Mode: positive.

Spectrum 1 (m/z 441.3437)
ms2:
  - [74.0971, 7, "C4H12N+"]
  - [88.1126, 15, "C5H14N+"]
  - [100.1125, 31, "C6H14N+"]
  - [111.0445, 9, "C6H7O2+"]
  - [114.0918, 7, "C6H12NO+"]
  - [128.0708, 17, "C6H10NO2+"]
  - [170.1540, 64, "C10H20NO+"]
  - [182.1541, 31, "C11H20NO+"]
  - [197.1651, 7, "C11H21N2O+"]
  - [198.1489, 94, "C11H20NO2+"]
  - [209.1649, 19, "C12H21N2O+"]
  - [210.1489, 100, "C12H20NO2+"]
  - [227.1755, 16, "C12H23N2O2+"]
  - [228.1599, 12, "C12H22NO3+"]
  - [244.2020, 22, "C12H26N3O2+ (loss of C11H19NO2)"]
  - [297.2535, 21]
  - [314.2800, 16]
  - [336.2278, 10]
  - [337.2120, 15]
  - [354.2388, 8, "C18H32N3O4+ (loss of C5H13N)"]
  - [424.3169, 18, "C23H42N3O4+ (loss of NH3)"]
  - [441.3433, 13, "C23H45N4O4+ (precursor)"]
Identity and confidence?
Composition C23H45N4O4+; not identified further. Retention 313 s.

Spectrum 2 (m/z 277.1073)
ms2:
  - [121.0287, 100, "C7H5O2+ (loss of C8H12O3)"]
  - [121.0650, 5, "C8H9O+ (loss of C7H8O4)"]
  - [123.0443, 20, "C7H7O2+ (loss of C8H10O3)"]
  - [135.0806, 12, "C9H11O+ (loss of C6H6O4)"]
  - [161.0962, 5, "C11H13O+ (loss of C4H4O4)"]
  - [171.0805, 7, "C12H11O+ (loss of C3H6O4)"]
  - [183.0654, 7, "C9H11O4+ (loss of C6H6O)"]
  - [189.0911, 17, "C12H13O2+ (loss of C3H4O3)"]
  - [213.0910, 5, "C14H13O2+ (loss of CH2O2 + H2O)"]
  - [217.0861, 24, "C13H13O3+ (loss of C2H4O2)"]
  - [231.1016, 13, "C14H15O3+ (loss of CH2O2)"]
  - [259.0966, 7, "C15H15O4+ (loss of H2O)"]
What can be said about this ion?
C15H17O5+; most likely C15H16O5 as [M+H]+. No structure assigned. Retention 306 s.

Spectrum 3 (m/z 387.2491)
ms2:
  - [83.0498, 6, "C5H7O+"]
  - [96.0813, 5, "C6H10N+"]
  - [114.0917, 100, "C6H12NO+"]
  - [132.1021, 8, "C6H14NO2+"]
  - [196.1336, 13, "C11H18NO2+ (loss of C8H17NO4)"]
  - [224.1282, 34, "C12H18NO3+ (loss of C7H17NO3)"]
  - [228.1593, 6, "C12H22NO3+ (loss of C7H13NO3)"]
  - [309.2172, 9, "C17H29N2O3+ (loss of C2H6O3)"]
  - [355.2227, 16, "C18H31N2O5+ (loss of CH4O)"]
Identity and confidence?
C19H35N2O6+; most likely C19H34N2O6 as [M+H]+. No structure assigned. Retention 292 s.

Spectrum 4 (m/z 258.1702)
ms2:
  - [67.0549, 72, "C5H7+ (loss of C8H17NO4)"]
  - [69.0706, 4, "C5H9+ (loss of C8H15NO4)"]
  - [95.0497, 22, "C6H7O+ (loss of C7H17NO3)"]
  - [96.0814, 11, "C6H10N+ (loss of C7H14O4)"]
  - [114.0917, 100, "C6H12NO+ (loss of C7H12O3)"]
  - [115.0953, 11]
  - [127.0756, 42, "C7H11O2+ (loss of C6H13NO2)"]
  - [132.1021, 16, "C6H14NO2+ (loss of C7H10O2)"]
  - [156.1388, 9, "C9H18NO+ (loss of C4H6O3)"]
  - [157.1421, 14]
  - [174.1685, 7]
  - [208.1335, 11, "C12H18NO2+ (loss of CH6O2)"]
  - [226.1439, 6, "C12H20NO3+ (loss of CH4O)"]
  - [240.1594, 8, "C13H22NO3+ (loss of H2O)"]
  - [258.1707, 10, "C13H24NO4+ (precursor)"]
What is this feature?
Composition C13H24NO4+; not identified further. Retention 307 s.

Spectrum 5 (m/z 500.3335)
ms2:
  - [69.0706, 8, "C5H9+"]
  - [74.0971, 10, "C4H12N+"]
  - [96.0812, 8, "C6H10N+"]
  - [114.0916, 100, "C6H12NO+"]
  - [129.0911, 11, "C7H13O2+"]
  - [146.1176, 14, "C7H16NO2+"]
  - [209.1651, 5, "C12H21N2O+"]
  - [228.1595, 16, "C12H22NO3+"]
  - [241.1909, 5, "C13H25N2O2+"]
  - [242.1751, 57, "C13H24NO3+"]
  - [259.2018, 13, "C13H27N2O3+"]
  - [341.2431, 6]
  - [355.2592, 57, "C19H35N2O4+ (loss of C6H11NO3)"]
  - [372.2856, 4]
  - [482.3213, 6]
Identity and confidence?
C25H46N3O7+; most likely C25H45N3O7 as [M+H]+. No structure assigned. Retention 308 s.

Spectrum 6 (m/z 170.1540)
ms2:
  - [57.0705, 2, "C4H9+ (loss of C6H11NO)"]
  - [71.0862, 37, "C5H11+ (loss of C5H9NO)"]
  - [88.9687, 2]
  - [92.0500, 4]
  - [93.0577, 3]
  - [100.0761, 4, "C5H10NO+ (loss of C5H10)"]
  - [114.0915, 2, "C6H12NO+ (loss of C4H8)"]
  - [128.9509, 11]
  - [146.9615, 7]
  - [146.9814, 2]
  - [170.1540, 100, "C10H20NO+ (precursor)"]
What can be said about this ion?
Composition C10H20NO+; not identified further. May be an in-source fragment. Retention 296 s.

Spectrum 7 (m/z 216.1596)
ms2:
  - [71.0862, 14, "C5H11+ (loss of C6H11NO3)"]
  - [85.0653, 5, "C5H9O+ (loss of C6H13NO2)"]
  - [88.1126, 14, "C5H14N+ (loss of C6H8O3)"]
  - [170.1540, 100, "C10H20NO+ (loss of CH2O2)"]
  - [198.1489, 57, "C11H20NO2+ (loss of H2O)"]
Annotation?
C11H22NO3+; most likely C11H21NO3 as [M+H]+. No structure assigned. Class: Fatty Acyls. Retention 296 s.
Chance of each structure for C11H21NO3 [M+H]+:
39% 6-oxo-6-(pentylamino)hexanoic acid, CCCCCNC(=O)CCCCC(=O)O
19% 6-(3-methylbutylamino)-6-oxohexanoic acid, CC(C)CCNC(=O)CCCCC(=O)O
9% 6-(2-methylbutylamino)-6-oxohexanoic acid, CCC(C)CNC(=O)CCCCC(=O)O
33% something else

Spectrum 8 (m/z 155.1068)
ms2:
  - [55.0550, 15, "C4H7+ (loss of C5H8O2)"]
  - [59.0498, 5, "C3H7O+ (loss of C6H8O)"]
  - [67.0549, 100, "C5H7+ (loss of C4H8O2)"]
  - [81.0705, 16, "C6H9+ (loss of C3H6O2)"]
  - [83.0861, 8, "C6H11+ (loss of C3H4O2)"]
  - [91.0548, 4, "C7H7+ (loss of C2H8O2)"]
  - [98.9846, 6]
  - [109.1016, 26, "C8H13+ (loss of CH2O2)"]
Identity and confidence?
C9H15O2+; most likely C9H14O2 as [M+H]+. No structure assigned. Retention 301 s.

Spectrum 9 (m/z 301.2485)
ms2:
  - [69.0706, 11, "C5H9+"]
  - [71.0862, 8, "C5H11+"]
  - [85.0654, 7, "C5H9O+"]
  - [86.0970, 47, "C5H12N+"]
  - [87.0812, 6, "C5H11O+"]
  - [88.1126, 19, "C5H14N+"]
  - [104.1075, 7, "C5H14NO+ (loss of C11H19NO2)"]
  - [111.0445, 9, "C6H7O2+ (loss of C10H26N2O)"]
  - [114.0917, 12, "C6H12NO+ (loss of C10H21NO2)"]
  - [128.0708, 9, "C6H10NO2+ (loss of C10H23NO)"]
  - [140.0709, 4, "C7H10NO2+ (loss of C9H23NO)"]
  - [168.1384, 15, "C10H18NO+ (loss of C6H15NO2)"]
  - [170.1541, 76, "C10H20NO+ (loss of C6H13NO2)"]
  - [184.1698, 8, "C11H22NO+ (loss of C5H11NO2)"]
  - [186.1492, 15, "C10H20NO2+ (loss of C6H13NO)"]
  - [196.1334, 27]
  - [198.1490, 100, "C11H20NO2+ (loss of C5H13NO)"]
  - [214.1439, 50, "C11H20NO3+ (loss of C5H13N)"]
  - [255.1382, 4]
  - [301.2486, 16, "C16H33N2O3+ (precursor)"]
Best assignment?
C16H33N2O3+; most likely C16H32N2O3 as [M+H]+. No structure assigned. Retention 295 s.
Chance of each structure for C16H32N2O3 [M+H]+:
18% CCCCCNC(=O)CCCCC(=O)NCCCCCO (in silico)
82% something else

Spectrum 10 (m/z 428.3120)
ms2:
  - [100.0761, 15, "C5H10NO+"]
  - [114.0916, 100, "C6H12NO+"]
  - [118.0865, 4, "C5H12NO2+"]
  - [213.1597, 4, "C11H21N2O2+"]
  - [214.1437, 21, "C11H20NO3+"]
  - [228.1594, 4, "C12H22NO3+"]
  - [231.1703, 11, "C11H23N2O3+ (loss of C11H19NO2)"]
  - [326.2436, 5]
  - [327.2277, 11]
  - [344.2541, 7]
  - [428.3125, 5, "C22H42N3O5+ (precursor)"]
Which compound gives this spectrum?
C22H42N3O5+; most likely C22H41N3O5 as [M+H]+. No structure assigned. Class: Fatty Acyls. Retention 295 s.

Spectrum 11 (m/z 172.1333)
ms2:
  - [59.0499, 6, "C3H7O+ (loss of C6H11NO)"]
  - [67.0549, 71, "C5H7+ (loss of C4H11NO2)"]
  - [81.0704, 7, "C6H9+ (loss of C3H9NO2)"]
  - [83.0861, 8, "C6H11+ (loss of C3H7NO2)"]
  - [95.0860, 8, "C7H11+ (loss of C2H7NO2)"]
  - [109.1015, 100, "C8H13+ (loss of CH5NO2)"]
  - [111.0808, 4, "C7H11O+ (loss of C2H7NO)"]
  - [119.0857, 7, "C9H11+ (loss of 2 H2O + NH3)"]
  - [130.9665, 4]
  - [137.0961, 4, "C9H13O+ (loss of H2O + NH3)"]
  - [148.9771, 13]
  - [155.1068, 8, "C9H15O2+ (loss of NH3)"]
Annotation?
C9H18NO2+; most likely C9H14O2 as [M+NH4]+. No structure assigned. Retention 301 s.

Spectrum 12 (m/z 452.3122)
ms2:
  - [69.0706, 8, "C5H9+"]
  - [74.0971, 39, "C4H12N+"]
  - [95.0497, 46, "C6H7O+"]
  - [96.0813, 70, "C6H10N+"]
  - [114.0917, 78, "C6H12NO+"]
  - [132.1021, 7, "C6H14NO2+"]
  - [149.0598, 9, "C9H9O2+"]
  - [190.1228, 7, "C12H16NO+"]
  - [191.1074, 7, "C12H15O2+"]
  - [207.1491, 14, "C12H19N2O+"]
  - [208.1334, 100, "C12H18NO2+"]
  - [210.1487, 5, "C12H20NO2+"]
  - [217.1363, 5]
  - [227.1752, 11, "C12H23N2O2+"]
  - [228.1597, 45, "C12H22NO3+"]
  - [245.1861, 12, "C12H25N2O3+"]
  - [320.2340, 10, "C18H30N3O2+ (loss of C6H12O3)"]
  - [321.2167, 9]
  - [434.3033, 8, "C24H40N3O4+ (loss of H2O)"]
  - [452.3128, 23, "C24H42N3O5+ (precursor)"]
What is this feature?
Composition C24H42N3O5+; not identified further. Retention 305 s.

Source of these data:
Source given for the study: environmental samples
Mass spectrometer: Q Exactive HF
Preparation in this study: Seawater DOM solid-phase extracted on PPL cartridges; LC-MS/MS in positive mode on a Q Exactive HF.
Sample: method: LC-MS/MS positive mode, Q Exactive HF; extract: PPL solid-phase extraction; material: seawater dissolved organic matter; setting: incubation experiment E2
Project: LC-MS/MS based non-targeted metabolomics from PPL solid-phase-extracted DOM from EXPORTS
